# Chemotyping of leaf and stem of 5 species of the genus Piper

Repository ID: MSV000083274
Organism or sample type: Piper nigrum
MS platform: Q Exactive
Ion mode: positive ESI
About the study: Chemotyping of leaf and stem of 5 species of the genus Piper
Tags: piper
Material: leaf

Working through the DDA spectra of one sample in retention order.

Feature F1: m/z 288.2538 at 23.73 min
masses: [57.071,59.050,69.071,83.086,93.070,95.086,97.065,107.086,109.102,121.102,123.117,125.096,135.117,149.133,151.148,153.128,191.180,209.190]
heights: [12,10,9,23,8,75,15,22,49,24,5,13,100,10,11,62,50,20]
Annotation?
Assigned ions: 153.128 C10H17O+, 135.117 C10H15+, 95.086 C7H11+. Ion formula C16H34NO3+; adduct and structure open.

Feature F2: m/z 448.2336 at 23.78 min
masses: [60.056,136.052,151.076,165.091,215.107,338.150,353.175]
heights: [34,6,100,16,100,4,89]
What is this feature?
Main product ions: 353.175 C22H25O4+, 215.107 C14H15O2+, 165.091 C10H13O2+, 151.076 C9H11O2+. C24H34NO7+; most likely C24H30O7 as [M+NH4]+. No structure assigned.

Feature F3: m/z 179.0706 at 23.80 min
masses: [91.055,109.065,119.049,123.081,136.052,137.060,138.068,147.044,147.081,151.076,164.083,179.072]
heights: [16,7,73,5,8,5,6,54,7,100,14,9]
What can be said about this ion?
Fragments: 151.076 C9H11O2+, 147.044 C9H7O2+, 137.060 C8H9O2+, 119.049 C8H7O+, 109.065 C7H9O+, 91.055 C7H7+. Ion formula C10H11O3+; adduct and structure open.

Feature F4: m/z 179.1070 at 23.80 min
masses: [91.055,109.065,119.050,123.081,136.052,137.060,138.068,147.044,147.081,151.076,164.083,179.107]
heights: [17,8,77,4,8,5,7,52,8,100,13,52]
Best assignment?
Main product ions: 151.076 C9H11O2+, 119.050 C8H7O+, 109.065 C7H9O+, 91.055 C7H7+. Ion formula C11H15O2+; adduct and structure open.
Structure candidates, most likely first: 26% Methyl isoeugenol, CC=Cc1ccc(OC)c(OC)c1 as [M+H]+; 15% 1-(3,4-dimethoxyphenyl)propan-2-ol, COc1ccc(CC(C)O)cc1OC as [M+H-H2O]+; 59% other

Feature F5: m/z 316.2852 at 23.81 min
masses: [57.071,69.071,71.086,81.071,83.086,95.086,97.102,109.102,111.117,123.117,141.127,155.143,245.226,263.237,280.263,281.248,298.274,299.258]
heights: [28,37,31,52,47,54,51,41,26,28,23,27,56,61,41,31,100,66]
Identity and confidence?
Ion formula C18H38NO3+; adduct and structure open.

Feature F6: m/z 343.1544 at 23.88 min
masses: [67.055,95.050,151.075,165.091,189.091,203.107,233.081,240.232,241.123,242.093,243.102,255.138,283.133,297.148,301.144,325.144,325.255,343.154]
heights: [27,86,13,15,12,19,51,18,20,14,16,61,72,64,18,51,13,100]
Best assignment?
Assigned ions: 297.148 C19H21O3+, 283.133 C18H19O3+, 95.050 C6H7O+. Ion formula C20H23O5+; adduct and structure open.

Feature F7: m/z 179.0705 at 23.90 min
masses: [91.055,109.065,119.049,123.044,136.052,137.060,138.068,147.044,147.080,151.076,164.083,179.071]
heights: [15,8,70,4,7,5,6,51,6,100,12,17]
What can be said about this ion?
Fragments: 151.076 C9H11O2+, 147.044 C9H7O2+, 137.060 C8H9O2+, 119.049 C8H7O+, 109.065 C7H9O+, 91.055 C7H7+. Ion formula C10H11O3+; adduct and structure open.

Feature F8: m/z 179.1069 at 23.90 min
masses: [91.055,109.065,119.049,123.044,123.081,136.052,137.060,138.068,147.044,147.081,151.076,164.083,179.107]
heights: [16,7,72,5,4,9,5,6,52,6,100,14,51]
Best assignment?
Peaks explained: 151.076 C9H11O2+, 147.081 C10H11O+, 137.060 C8H9O2+, 119.049 C8H7O+, 109.065 C7H9O+, 91.055 C7H7+. Ion formula C11H15O2+; adduct and structure open. Class: Benzene and substituted derivatives.
Structure candidates, most likely first: 26% Methyl isoeugenol, CC=Cc1ccc(OC)c(OC)c1 as [M+H]+; 15% 1-(3,4-dimethoxyphenyl)propan-2-ol, COc1ccc(CC(C)O)cc1OC as [M+H-H2O]+; 59% other
